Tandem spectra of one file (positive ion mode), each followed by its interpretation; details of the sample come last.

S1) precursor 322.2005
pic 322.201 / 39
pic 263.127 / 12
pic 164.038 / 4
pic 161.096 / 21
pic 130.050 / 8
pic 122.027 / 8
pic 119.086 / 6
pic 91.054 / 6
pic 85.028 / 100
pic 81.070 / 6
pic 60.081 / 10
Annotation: Ion formula C18H28NO4+; adduct and structure open. Likely class: Fatty Acyls. Estimated probability 1.00. Retention 3.6 min.
Assigned peaks: m/z 60.081 C3H10N+; m/z 81.070 C6H9+; m/z 85.028 C4H5O2+; m/z 91.054 C7H7+; m/z 119.086 C9H11+; m/z 130.050 C5H8NO3+; m/z 161.096 C11H13O+; m/z 263.127 C15H19O4+ loss of C3H9N; m/z 322.201 C18H28NO4+ precursor

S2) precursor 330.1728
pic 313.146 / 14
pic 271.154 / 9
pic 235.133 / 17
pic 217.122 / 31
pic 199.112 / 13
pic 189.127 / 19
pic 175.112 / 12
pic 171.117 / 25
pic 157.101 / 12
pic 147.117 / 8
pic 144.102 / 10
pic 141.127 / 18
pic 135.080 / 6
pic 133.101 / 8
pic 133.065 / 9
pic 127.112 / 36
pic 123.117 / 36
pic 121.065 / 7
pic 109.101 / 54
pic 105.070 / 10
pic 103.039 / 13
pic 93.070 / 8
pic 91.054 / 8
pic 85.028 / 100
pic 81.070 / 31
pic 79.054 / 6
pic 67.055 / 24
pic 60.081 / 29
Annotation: Level 4: C16H28NO4S+. Retention 3.6 min.
Assigned peaks: m/z 60.081 C3H10N+; m/z 67.055 C5H7+; m/z 79.054 C6H7+; m/z 81.070 C6H9+; m/z 85.028 C4H5O2+; m/z 91.054 C7H7+; m/z 93.070 C7H9+; m/z 103.039 C4H7O3+; m/z 105.070 C8H9+; m/z 109.101 C8H13+; m/z 121.065 C8H9O+; m/z 123.117 C9H15+; m/z 127.112 C8H15O+; m/z 133.065 C9H9O+; m/z 133.101 C10H13+; m/z 135.080 C9H11O+; m/z 141.127 C9H17O+; m/z 144.102 C7H14NO2+; m/z 147.117 C11H15+; m/z 157.101 C12H13+; m/z 171.117 C13H15+; m/z 175.112 C12H15O+; m/z 189.127 C13H17O+; m/z 199.112 C14H15O+; m/z 217.122 C14H17O2+; m/z 235.133 C14H19O3+ loss of C2H9NOS; m/z 313.146 C16H25O4S+ loss of NH3

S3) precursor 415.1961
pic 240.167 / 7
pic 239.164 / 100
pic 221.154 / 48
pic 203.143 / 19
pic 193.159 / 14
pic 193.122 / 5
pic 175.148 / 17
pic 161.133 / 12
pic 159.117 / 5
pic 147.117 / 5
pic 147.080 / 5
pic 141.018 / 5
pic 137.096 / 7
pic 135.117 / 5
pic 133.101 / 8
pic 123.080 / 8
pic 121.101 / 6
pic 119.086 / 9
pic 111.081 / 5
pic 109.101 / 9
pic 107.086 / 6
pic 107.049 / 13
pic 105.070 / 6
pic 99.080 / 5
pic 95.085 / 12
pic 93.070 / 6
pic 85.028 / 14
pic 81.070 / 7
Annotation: Ion formula C20H31O9+; adduct and structure open. Estimated probability 1.00. Retention 3.6 min.
Assigned peaks: m/z 81.070 C6H9+; m/z 85.028 C4H5O2+; m/z 93.070 C7H9+; m/z 95.085 C7H11+; m/z 99.080 C6H11O+; m/z 105.070 C8H9+; m/z 107.049 C7H7O+; m/z 107.086 C8H11+; m/z 109.101 C8H13+; m/z 111.081 C7H11O+; m/z 119.086 C9H11+; m/z 121.101 C9H13+; m/z 123.080 C8H11O+; m/z 133.101 C10H13+; m/z 135.117 C10H15+; m/z 137.096 C9H13O+; m/z 141.018 C6H5O4+; m/z 147.080 C10H11O+; m/z 147.117 C11H15+; m/z 159.117 C12H15+; m/z 161.133 C12H17+; m/z 175.148 C13H19+; m/z 193.122 C12H17O2+; m/z 193.159 C13H21O+; m/z 203.143 C14H19O+; m/z 221.154 C14H21O2+; m/z 239.164 C14H23O3+

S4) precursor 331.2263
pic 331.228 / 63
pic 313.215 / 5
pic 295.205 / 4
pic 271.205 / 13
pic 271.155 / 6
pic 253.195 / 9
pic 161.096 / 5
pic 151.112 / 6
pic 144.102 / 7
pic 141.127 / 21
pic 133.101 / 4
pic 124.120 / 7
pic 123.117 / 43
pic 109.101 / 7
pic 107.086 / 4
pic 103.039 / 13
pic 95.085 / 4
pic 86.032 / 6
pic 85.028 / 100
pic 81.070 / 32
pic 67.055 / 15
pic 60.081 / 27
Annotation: Ion formula C21H31O3+; adduct and structure open. Estimated probability 1.00. Retention 3.7 min.
Assigned peaks: m/z 67.055 C5H7+; m/z 81.070 C6H9+; m/z 85.028 C4H5O2+; m/z 95.085 C7H11+; m/z 103.039 C4H7O3+; m/z 107.086 C8H11+; m/z 109.101 C8H13+; m/z 123.117 C9H15+; m/z 133.101 C10H13+; m/z 141.127 C9H17O+; m/z 151.112 C10H15O+; m/z 161.096 C11H13O+; m/z 253.195 C19H25+ loss of C2H6O3; m/z 271.205 C19H27O+ loss of C2H4O2; m/z 295.205 C21H27O+ loss of 2 H2O; m/z 313.215 C21H29O2+ loss of H2O; m/z 331.228 C21H31O3+ precursor

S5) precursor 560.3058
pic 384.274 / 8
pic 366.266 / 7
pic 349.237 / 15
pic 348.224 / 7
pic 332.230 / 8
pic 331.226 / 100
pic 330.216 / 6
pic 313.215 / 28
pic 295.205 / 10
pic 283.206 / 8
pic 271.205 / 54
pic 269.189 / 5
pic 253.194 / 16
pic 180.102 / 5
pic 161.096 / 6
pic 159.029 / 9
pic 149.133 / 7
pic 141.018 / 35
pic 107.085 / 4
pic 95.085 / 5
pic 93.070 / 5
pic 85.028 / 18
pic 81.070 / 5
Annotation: Likely formula C27H42O11 ([M+NH4]+, ion C27H46NO11+). Estimated probability 0.95. Retention 3.7 min.
Chance of each structure for C27H42O11 [M+NH4]+: Cortolone-3-glucuronide, CC12CC(OC3OC(C(=O)O)C(O)C(O)C3O)CCC1CCC1C2C(=O)CC2(C)C1CCC2(O)C(O)CO (0.20); CC12CCC(OC3OC(C(=O)O)C(O)C(O)C3O)CC1CCC1C2C(=O)CC2(C)C1CCC2(O)C(O)CO (0.08); CC(=O)C1CCC2C3CCC4CC(O)(OC5OC(C(=O)O)C(O)C(O)C5O)C(O)(O)CC4(C)C3CCC12C (0.05); not listed (0.67)
Assigned peaks: m/z 81.070 C6H9+; m/z 85.028 C4H5O2+; m/z 93.070 C7H9+; m/z 95.085 C7H11+; m/z 107.085 C8H11+; m/z 141.018 C6H5O4+; m/z 149.133 C11H17+; m/z 159.029 C6H7O5+; m/z 161.096 C11H13O+; m/z 180.102 C10H14NO2+; m/z 253.194 C19H25+; m/z 269.189 C19H25O+; m/z 271.205 C19H27O+; m/z 283.206 C20H27O+; m/z 295.205 C21H27O+; m/z 331.226 C21H31O3+; m/z 349.237 C21H33O4+; m/z 384.274 C21H38NO5+

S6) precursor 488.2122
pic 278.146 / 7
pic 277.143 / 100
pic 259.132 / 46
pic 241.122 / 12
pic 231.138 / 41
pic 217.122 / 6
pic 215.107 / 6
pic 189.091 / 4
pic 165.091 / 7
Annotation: Likely formula C22H30O11 ([M+NH4]+, ion C22H34NO11+). Estimated probability 0.99. Retention 3.7 min.
Assigned peaks: m/z 165.091 C10H13O2+; m/z 189.091 C12H13O2+; m/z 215.107 C14H15O2+; m/z 217.122 C14H17O2+; m/z 231.138 C15H19O2+; m/z 241.122 C16H17O2+; m/z 259.132 C16H19O3+; m/z 277.143 C16H21O4+

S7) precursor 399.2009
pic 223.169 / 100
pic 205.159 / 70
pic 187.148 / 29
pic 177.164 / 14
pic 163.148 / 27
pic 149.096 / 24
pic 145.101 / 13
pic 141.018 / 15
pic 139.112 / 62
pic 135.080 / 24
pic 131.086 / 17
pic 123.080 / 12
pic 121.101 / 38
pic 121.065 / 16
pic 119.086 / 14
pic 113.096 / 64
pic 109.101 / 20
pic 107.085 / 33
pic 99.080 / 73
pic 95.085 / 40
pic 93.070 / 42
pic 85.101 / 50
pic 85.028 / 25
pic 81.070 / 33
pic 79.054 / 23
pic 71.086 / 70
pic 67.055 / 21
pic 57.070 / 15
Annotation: Ion formula C20H31O8+; adduct and structure open. Estimated probability 0.93. Retention 3.7 min.
Assigned peaks: m/z 57.070 C4H9+; m/z 67.055 C5H7+; m/z 71.086 C5H11+; m/z 79.054 C6H7+; m/z 81.070 C6H9+; m/z 85.028 C4H5O2+; m/z 85.101 C6H13+; m/z 93.070 C7H9+; m/z 95.085 C7H11+; m/z 99.080 C6H11O+; m/z 107.085 C8H11+; m/z 109.101 C8H13+; m/z 113.096 C7H13O+; m/z 119.086 C9H11+; m/z 121.065 C8H9O+; m/z 121.101 C9H13+; m/z 123.080 C8H11O+; m/z 131.086 C10H11+; m/z 135.080 C9H11O+; m/z 139.112 C9H15O+; m/z 141.018 C6H5O4+; m/z 145.101 C11H13+; m/z 149.096 C10H13O+; m/z 163.148 C12H19+; m/z 177.164 C13H21+; m/z 187.148 C14H19+; m/z 205.159 C14H21O+; m/z 223.169 C14H23O2+

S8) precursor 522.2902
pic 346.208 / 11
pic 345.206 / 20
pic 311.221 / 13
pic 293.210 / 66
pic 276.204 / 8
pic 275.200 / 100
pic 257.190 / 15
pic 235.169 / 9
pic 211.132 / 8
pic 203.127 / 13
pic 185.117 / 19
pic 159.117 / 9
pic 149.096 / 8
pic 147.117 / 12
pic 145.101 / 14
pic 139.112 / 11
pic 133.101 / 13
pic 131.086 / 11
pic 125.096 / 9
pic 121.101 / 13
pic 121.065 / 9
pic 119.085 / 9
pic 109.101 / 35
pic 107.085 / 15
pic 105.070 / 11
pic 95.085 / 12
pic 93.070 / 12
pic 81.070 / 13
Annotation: Likely formula C24H40O11 ([M+NH4]+, ion C24H44NO11+). Likely class: Fatty Acyls. Estimated probability 0.97. Retention 3.8 min.
Assigned peaks: m/z 81.070 C6H9+; m/z 93.070 C7H9+; m/z 95.085 C7H11+; m/z 105.070 C8H9+; m/z 107.085 C8H11+; m/z 109.101 C8H13+; m/z 119.085 C9H11+; m/z 121.065 C8H9O+; m/z 121.101 C9H13+; m/z 125.096 C8H13O+; m/z 131.086 C10H11+; m/z 133.101 C10H13+; m/z 139.112 C9H15O+; m/z 145.101 C11H13+; m/z 147.117 C11H15+; m/z 149.096 C10H13O+; m/z 159.117 C12H15+; m/z 185.117 C10H17O3+; m/z 203.127 C10H19O4+; m/z 211.132 C12H19O3+; m/z 235.169 C15H23O2+; m/z 257.190 C18H25O+; m/z 275.200 C18H27O2+; m/z 293.210 C18H29O3+; m/z 311.221 C18H31O4+; m/z 345.206 C21H29O4+

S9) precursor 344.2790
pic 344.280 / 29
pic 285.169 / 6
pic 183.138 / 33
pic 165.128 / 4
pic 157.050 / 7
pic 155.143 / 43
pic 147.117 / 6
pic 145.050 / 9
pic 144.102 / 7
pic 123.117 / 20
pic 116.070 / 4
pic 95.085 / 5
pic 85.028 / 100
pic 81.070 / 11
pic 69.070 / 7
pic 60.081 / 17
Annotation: Ion formula C19H38NO4+; adduct and structure open. Likely class: Fatty Acyls. Estimated probability 1.00. Retention 3.8 min.
Assigned peaks: m/z 60.081 C3H10N+; m/z 69.070 C5H9+; m/z 81.070 C6H9+; m/z 85.028 C4H5O2+; m/z 95.085 C7H11+; m/z 116.070 C5H10NO2+; m/z 123.117 C9H15+; m/z 144.102 C7H14NO2+; m/z 145.050 C6H9O4+; m/z 147.117 C11H15+; m/z 155.143 C10H19O+; m/z 157.050 C7H9O4+; m/z 165.128 C11H17O+; m/z 183.138 C11H19O2+; m/z 344.280 C19H38NO4+ precursor

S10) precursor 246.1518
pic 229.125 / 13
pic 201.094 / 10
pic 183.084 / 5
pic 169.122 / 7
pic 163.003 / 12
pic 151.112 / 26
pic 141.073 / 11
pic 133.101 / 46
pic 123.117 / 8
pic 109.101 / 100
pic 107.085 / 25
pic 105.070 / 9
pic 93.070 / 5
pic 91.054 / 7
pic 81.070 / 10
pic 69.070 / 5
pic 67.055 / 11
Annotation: Ion formula C12H24NO2S+; adduct and structure open. Estimated probability 0.97. Retention 3.8 min.
Assigned peaks: m/z 67.055 C5H7+; m/z 69.070 C5H9+; m/z 81.070 C6H9+; m/z 91.054 C7H7+; m/z 93.070 C7H9+; m/z 105.070 C8H9+; m/z 107.085 C8H11+; m/z 109.101 C8H13+; m/z 123.117 C9H15+; m/z 133.101 C10H13+; m/z 141.073 C8H13S+; m/z 151.112 C10H15O+ loss of C2H9NOS; m/z 169.122 C10H17O2+ loss of C2H7NS; m/z 183.084 C10H15OS+ loss of C2H9NO; m/z 201.094 C10H17O2S+ loss of C2H7N; m/z 229.125 C12H21O2S+ loss of NH3

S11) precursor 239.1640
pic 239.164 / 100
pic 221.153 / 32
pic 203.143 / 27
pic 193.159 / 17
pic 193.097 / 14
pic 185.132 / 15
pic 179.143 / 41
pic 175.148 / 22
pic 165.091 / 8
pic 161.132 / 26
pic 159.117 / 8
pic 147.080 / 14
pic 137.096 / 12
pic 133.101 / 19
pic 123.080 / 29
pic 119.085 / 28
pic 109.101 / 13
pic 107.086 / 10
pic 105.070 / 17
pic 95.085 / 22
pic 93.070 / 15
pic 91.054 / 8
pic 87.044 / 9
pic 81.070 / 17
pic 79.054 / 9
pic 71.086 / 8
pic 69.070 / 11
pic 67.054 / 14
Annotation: Likely formula C14H22O3 ([M+H]+, ion C14H23O3+). Estimated probability 0.84. Retention 3.8 min.
Chance of each structure for C14H22O3 [M+H]+: 3,4-Dimethyl-5-pentyl-2-furanpropanoic acid, CCCCCc1oc(CCC(=O)O)c(C)c1C (0.08); not listed (0.92)
Assigned peaks: m/z 67.054 C5H7+; m/z 69.070 C5H9+; m/z 71.086 C5H11+; m/z 79.054 C6H7+; m/z 81.070 C6H9+; m/z 87.044 C4H7O2+; m/z 91.054 C7H7+; m/z 93.070 C7H9+; m/z 95.085 C7H11+; m/z 105.070 C8H9+; m/z 107.086 C8H11+; m/z 109.101 C8H13+; m/z 119.085 C9H11+; m/z 123.080 C8H11O+; m/z 133.101 C10H13+; m/z 137.096 C9H13O+; m/z 159.117 C12H15+ loss of C2H8O3; m/z 161.132 C12H17+ loss of C2H6O3; m/z 165.091 C10H13O2+ loss of C4H10O; m/z 175.148 C13H19+ loss of CH2O2 + H2O; m/z 179.143 C12H19O+ loss of C2H4O2; m/z 185.132 C14H17+ loss of 3 H2O; m/z 193.159 C13H21O+ loss of CH2O2; m/z 203.143 C14H19O+ loss of 2 H2O; m/z 221.153 C14H21O2+ loss of H2O; m/z 239.164 C14H23O3+ precursor

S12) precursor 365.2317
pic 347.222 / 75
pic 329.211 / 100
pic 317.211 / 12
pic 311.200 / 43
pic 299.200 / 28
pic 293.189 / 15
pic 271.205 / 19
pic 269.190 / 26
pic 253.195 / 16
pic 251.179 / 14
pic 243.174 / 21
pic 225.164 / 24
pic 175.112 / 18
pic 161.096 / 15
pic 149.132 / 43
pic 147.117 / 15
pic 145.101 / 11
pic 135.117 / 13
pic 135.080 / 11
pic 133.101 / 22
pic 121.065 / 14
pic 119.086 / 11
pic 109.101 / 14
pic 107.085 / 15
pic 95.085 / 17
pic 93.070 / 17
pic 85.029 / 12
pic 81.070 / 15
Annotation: Ion formula C21H33O5+; adduct and structure open. Likely class: Steroids and steroid derivatives. Estimated probability 1.00. Retention 3.8 min.
Assigned peaks: m/z 81.070 C6H9+; m/z 85.029 C4H5O2+; m/z 93.070 C7H9+; m/z 95.085 C7H11+; m/z 107.085 C8H11+; m/z 109.101 C8H13+; m/z 119.086 C9H11+; m/z 121.065 C8H9O+; m/z 133.101 C10H13+; m/z 135.080 C9H11O+; m/z 135.117 C10H15+; m/z 145.101 C11H13+; m/z 147.117 C11H15+; m/z 149.132 C11H17+; m/z 161.096 C11H13O+; m/z 175.112 C12H15O+; m/z 243.174 C17H23O+; m/z 251.179 C19H23+; m/z 253.195 C19H25+; m/z 269.190 C19H25O+ loss of C2H8O4; m/z 271.205 C19H27O+ loss of C2H6O4; m/z 293.189 C21H25O+ loss of H8O4; m/z 299.200 C20H27O2+ loss of CH6O3; m/z 311.200 C21H27O2+ loss of 3 H2O; m/z 317.211 C20H29O3+ loss of CH4O2; m/z 329.211 C21H29O3+ loss of 2 H2O; m/z 347.222 C21H31O4+ loss of H2O

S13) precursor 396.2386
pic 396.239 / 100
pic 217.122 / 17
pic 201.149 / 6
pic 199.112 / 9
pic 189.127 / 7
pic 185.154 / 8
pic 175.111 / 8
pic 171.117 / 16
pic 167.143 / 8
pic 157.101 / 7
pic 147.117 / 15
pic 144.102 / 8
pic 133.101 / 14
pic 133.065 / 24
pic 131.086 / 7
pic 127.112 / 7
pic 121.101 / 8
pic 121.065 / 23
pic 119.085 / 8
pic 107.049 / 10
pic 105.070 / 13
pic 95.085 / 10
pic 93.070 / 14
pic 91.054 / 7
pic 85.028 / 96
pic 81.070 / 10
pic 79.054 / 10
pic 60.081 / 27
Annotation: Fragments are those of a acylcarnitine. Mass fits CAR 14:4;O2, C21H33NO6, as [M+H]+. Retention 3.9 min.
Assigned peaks: m/z 60.081 C3H10N+; m/z 79.054 C6H7+; m/z 81.070 C6H9+; m/z 85.028 C4H5O2+; m/z 91.054 C7H7+; m/z 93.070 C7H9+; m/z 95.085 C7H11+; m/z 105.070 C8H9+; m/z 107.049 C7H7O+; m/z 119.085 C9H11+; m/z 121.065 C8H9O+; m/z 121.101 C9H13+; m/z 127.112 C8H15O+; m/z 131.086 C10H11+; m/z 133.065 C9H9O+; m/z 133.101 C10H13+; m/z 144.102 C7H14NO2+; m/z 147.117 C11H15+; m/z 157.101 C12H13+; m/z 167.143 C11H19O+; m/z 171.117 C13H15+; m/z 175.111 C12H15O+; m/z 185.154 C11H21O2+; m/z 189.127 C13H17O+; m/z 199.112 C14H15O+; m/z 201.149 C11H21O3+; m/z 217.122 C14H17O2+; m/z 396.239 C21H34NO6+ precursor

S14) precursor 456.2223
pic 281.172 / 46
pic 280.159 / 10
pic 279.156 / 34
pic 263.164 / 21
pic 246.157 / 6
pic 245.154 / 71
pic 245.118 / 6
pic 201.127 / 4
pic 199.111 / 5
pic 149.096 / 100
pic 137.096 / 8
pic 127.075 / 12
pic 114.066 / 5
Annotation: Likely formula C22H30O9 ([M+NH4]+, ion C22H34NO9+). Likely class: Organooxygen compounds. Estimated probability 0.97. Retention 3.9 min.
Assigned peaks: m/z 127.075 C7H11O2+; m/z 137.096 C9H13O+; m/z 149.096 C10H13O+; m/z 199.111 C14H15O+; m/z 201.127 C14H17O+; m/z 245.118 C15H17O3+; m/z 245.154 C16H21O2+; m/z 263.164 C16H23O3+

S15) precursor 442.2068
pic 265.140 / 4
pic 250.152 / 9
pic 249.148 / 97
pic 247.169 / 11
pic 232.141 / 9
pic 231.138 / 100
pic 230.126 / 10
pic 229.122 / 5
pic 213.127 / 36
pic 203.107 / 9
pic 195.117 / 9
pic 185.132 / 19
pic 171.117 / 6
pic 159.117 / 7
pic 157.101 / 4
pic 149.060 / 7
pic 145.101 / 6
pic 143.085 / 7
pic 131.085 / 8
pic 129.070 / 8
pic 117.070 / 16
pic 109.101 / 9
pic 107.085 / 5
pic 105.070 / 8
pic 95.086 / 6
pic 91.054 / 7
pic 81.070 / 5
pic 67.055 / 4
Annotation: Likely formula C21H28O9 ([M+NH4]+, ion C21H32NO9+). Estimated probability 0.96. Retention 3.9 min.
Assigned peaks: m/z 67.055 C5H7+; m/z 81.070 C6H9+; m/z 91.054 C7H7+; m/z 95.086 C7H11+; m/z 105.070 C8H9+; m/z 107.085 C8H11+; m/z 109.101 C8H13+; m/z 117.070 C9H9+; m/z 129.070 C10H9+; m/z 131.085 C10H11+; m/z 143.085 C11H11+; m/z 145.101 C11H13+; m/z 149.060 C9H9O2+; m/z 157.101 C12H13+; m/z 159.117 C12H15+; m/z 171.117 C13H15+; m/z 185.132 C14H17+; m/z 195.117 C15H15+; m/z 203.107 C13H15O2+; m/z 213.127 C15H17O+; m/z 229.122 C15H17O2+; m/z 231.138 C15H19O2+; m/z 247.169 C16H23O2+; m/z 249.148 C15H21O3+

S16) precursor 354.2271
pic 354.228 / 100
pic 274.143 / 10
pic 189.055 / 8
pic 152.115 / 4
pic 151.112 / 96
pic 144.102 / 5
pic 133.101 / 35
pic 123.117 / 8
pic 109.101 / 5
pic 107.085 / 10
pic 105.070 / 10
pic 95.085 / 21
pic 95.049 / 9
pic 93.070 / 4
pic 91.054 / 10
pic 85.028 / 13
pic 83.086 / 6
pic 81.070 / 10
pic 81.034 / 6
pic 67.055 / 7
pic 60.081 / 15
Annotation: Likely formula C19H31NO5 ([M+H]+, ion C19H32NO5+). Likely class: Fatty Acyls. Estimated probability 0.92. Retention 3.9 min.
Chance of each structure for C19H31NO5 [M+H]+: CCC=CCC1C(=O)CCC1CC(=O)OC(CC(=O)[O-])C[N+](C)(C)C (in silico) (0.18); not listed (0.82)
Assigned peaks: m/z 60.081 C3H10N+; m/z 67.055 C5H7+; m/z 81.034 C5H5O+; m/z 81.070 C6H9+; m/z 83.086 C6H11+; m/z 85.028 C4H5O2+; m/z 91.054 C7H7+; m/z 93.070 C7H9+; m/z 95.049 C6H7O+; m/z 95.085 C7H11+; m/z 105.070 C8H9+; m/z 107.085 C8H11+; m/z 109.101 C8H13+; m/z 123.117 C9H15+; m/z 133.101 C10H13+; m/z 144.102 C7H14NO2+; m/z 151.112 C10H15O+; m/z 189.055 C11H9O3+; m/z 274.143 C16H20NO3+ loss of C3H12O2; m/z 354.228 C19H32NO5+ precursor

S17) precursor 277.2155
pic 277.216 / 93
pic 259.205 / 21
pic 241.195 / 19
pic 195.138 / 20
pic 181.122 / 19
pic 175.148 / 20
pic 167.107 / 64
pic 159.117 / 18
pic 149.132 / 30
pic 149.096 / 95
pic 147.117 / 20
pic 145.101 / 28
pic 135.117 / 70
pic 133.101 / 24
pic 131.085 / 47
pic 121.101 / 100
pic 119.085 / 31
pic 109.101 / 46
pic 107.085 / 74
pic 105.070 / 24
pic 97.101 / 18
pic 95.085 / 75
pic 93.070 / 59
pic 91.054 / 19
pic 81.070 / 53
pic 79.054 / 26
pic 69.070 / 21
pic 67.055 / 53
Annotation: Ion formula C18H29O2+; adduct and structure open. Likely class: Fatty Acyls. Estimated probability 1.00. Retention 3.9 min.
Assigned peaks: m/z 67.055 C5H7+; m/z 69.070 C5H9+; m/z 79.054 C6H7+; m/z 81.070 C6H9+; m/z 91.054 C7H7+; m/z 93.070 C7H9+; m/z 95.085 C7H11+; m/z 97.101 C7H13+; m/z 105.070 C8H9+; m/z 107.085 C8H11+; m/z 109.101 C8H13+; m/z 119.085 C9H11+; m/z 121.101 C9H13+; m/z 131.085 C10H11+; m/z 133.101 C10H13+; m/z 135.117 C10H15+; m/z 145.101 C11H13+; m/z 147.117 C11H15+; m/z 149.096 C10H13O+; m/z 149.132 C11H17+; m/z 159.117 C12H15+; m/z 167.107 C10H15O2+; m/z 175.148 C13H19+; m/z 181.122 C11H17O2+ loss of C7H12; m/z 195.138 C12H19O2+ loss of C6H10; m/z 241.195 C18H25+ loss of 2 H2O; m/z 259.205 C18H27O+ loss of H2O; m/z 277.216 C18H29O2+ precursor

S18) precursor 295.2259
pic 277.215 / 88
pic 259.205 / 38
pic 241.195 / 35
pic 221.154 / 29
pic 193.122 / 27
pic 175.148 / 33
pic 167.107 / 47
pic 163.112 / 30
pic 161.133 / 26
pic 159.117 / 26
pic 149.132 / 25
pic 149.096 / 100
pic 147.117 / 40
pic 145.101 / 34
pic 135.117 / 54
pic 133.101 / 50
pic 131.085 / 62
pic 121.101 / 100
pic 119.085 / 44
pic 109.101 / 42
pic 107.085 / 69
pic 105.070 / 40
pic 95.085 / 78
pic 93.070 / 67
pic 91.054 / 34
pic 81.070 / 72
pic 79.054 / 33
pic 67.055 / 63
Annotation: Ion formula C18H31O3+; adduct and structure open. Estimated probability 1.00. Retention 3.9 min.
Assigned peaks: m/z 67.055 C5H7+; m/z 79.054 C6H7+; m/z 81.070 C6H9+; m/z 91.054 C7H7+; m/z 93.070 C7H9+; m/z 95.085 C7H11+; m/z 105.070 C8H9+; m/z 107.085 C8H11+; m/z 109.101 C8H13+; m/z 119.085 C9H11+; m/z 121.101 C9H13+; m/z 131.085 C10H11+; m/z 133.101 C10H13+; m/z 135.117 C10H15+; m/z 145.101 C11H13+; m/z 147.117 C11H15+; m/z 149.096 C10H13O+; m/z 149.132 C11H17+; m/z 159.117 C12H15+; m/z 161.133 C12H17+; m/z 163.112 C11H15O+; m/z 167.107 C10H15O2+; m/z 175.148 C13H19+; m/z 193.122 C12H17O2+; m/z 221.154 C14H21O2+ loss of C4H10O; m/z 241.195 C18H25+ loss of 3 H2O; m/z 259.205 C18H27O+ loss of 2 H2O; m/z 277.215 C18H29O2+ loss of H2O

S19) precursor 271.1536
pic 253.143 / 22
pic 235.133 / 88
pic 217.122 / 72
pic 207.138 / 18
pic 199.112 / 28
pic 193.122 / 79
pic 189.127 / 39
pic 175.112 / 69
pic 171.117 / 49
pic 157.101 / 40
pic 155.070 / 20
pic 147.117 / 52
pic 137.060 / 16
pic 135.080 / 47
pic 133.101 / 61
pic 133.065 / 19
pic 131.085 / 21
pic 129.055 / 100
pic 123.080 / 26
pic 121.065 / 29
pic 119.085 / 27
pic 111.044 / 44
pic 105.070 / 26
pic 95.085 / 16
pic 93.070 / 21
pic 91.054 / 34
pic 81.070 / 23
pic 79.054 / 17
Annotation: Ion formula C14H23O5+; adduct and structure open. Estimated probability 0.93. Retention 3.9 min.
Assigned peaks: m/z 79.054 C6H7+; m/z 81.070 C6H9+; m/z 91.054 C7H7+; m/z 93.070 C7H9+; m/z 95.085 C7H11+; m/z 105.070 C8H9+; m/z 111.044 C6H7O2+; m/z 119.085 C9H11+; m/z 121.065 C8H9O+; m/z 123.080 C8H11O+; m/z 129.055 C6H9O3+; m/z 131.085 C10H11+; m/z 133.065 C9H9O+; m/z 133.101 C10H13+; m/z 135.080 C9H11O+; m/z 137.060 C8H9O2+; m/z 147.117 C11H15+; m/z 155.070 C8H11O3+; m/z 157.101 C12H13+; m/z 171.117 C13H15+; m/z 175.112 C12H15O+ loss of C2H8O4; m/z 189.127 C13H17O+ loss of CH6O4; m/z 193.122 C12H17O2+ loss of C2H6O3; m/z 199.112 C14H15O+ loss of H8O4; m/z 207.138 C13H19O2+ loss of CH2O2 + H2O; m/z 217.122 C14H17O2+ loss of 3 H2O; m/z 235.133 C14H19O3+ loss of 2 H2O; m/z 253.143 C14H21O4+ loss of H2O

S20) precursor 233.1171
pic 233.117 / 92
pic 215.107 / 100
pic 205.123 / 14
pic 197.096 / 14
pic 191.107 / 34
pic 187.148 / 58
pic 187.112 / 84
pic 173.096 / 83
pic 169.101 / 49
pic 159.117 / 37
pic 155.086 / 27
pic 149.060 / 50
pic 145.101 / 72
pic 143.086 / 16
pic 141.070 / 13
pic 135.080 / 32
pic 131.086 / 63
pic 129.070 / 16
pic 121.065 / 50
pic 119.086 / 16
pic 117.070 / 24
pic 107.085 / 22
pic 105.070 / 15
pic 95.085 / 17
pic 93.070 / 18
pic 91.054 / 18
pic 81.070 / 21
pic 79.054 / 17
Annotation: Ion formula C14H17O3+; adduct and structure open. Estimated probability 1.00. Retention 3.9 min.
Assigned peaks: m/z 79.054 C6H7+; m/z 81.070 C6H9+; m/z 91.054 C7H7+; m/z 93.070 C7H9+; m/z 95.085 C7H11+; m/z 105.070 C8H9+; m/z 107.085 C8H11+; m/z 117.070 C9H9+; m/z 119.086 C9H11+; m/z 121.065 C8H9O+; m/z 129.070 C10H9+; m/z 131.086 C10H11+; m/z 135.080 C9H11O+ loss of C5H6O2; m/z 141.070 C11H9+ loss of C3H8O3; m/z 143.086 C11H11+ loss of C3H6O3; m/z 145.101 C11H13+ loss of C3H4O3; m/z 149.060 C9H9O2+ loss of C5H8O; m/z 155.086 C12H11+ loss of C2H6O3; m/z 159.117 C12H15+ loss of C2H2O3; m/z 169.101 C13H13+ loss of CH2O2 + H2O; m/z 173.096 C12H13O+ loss of C2H4O2; m/z 187.112 C13H15O+ loss of CH2O2; m/z 191.107 C12H15O2+ loss of C2H2O; m/z 197.096 C14H13O+ loss of 2 H2O; m/z 205.123 C13H17O2+ loss of CO; m/z 215.107 C14H15O2+ loss of H2O; m/z 233.117 C14H17O3+ precursor

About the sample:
Sample origin: Homo sapiens
MS platform: Q Exactive
Preparation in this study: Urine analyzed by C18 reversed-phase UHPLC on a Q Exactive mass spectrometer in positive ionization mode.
Sample: material: urine; method: C18 RP-UHPLC positive mode, Q Exactive; clinical group: healthy
Dataset: SEED Grants - - Urine
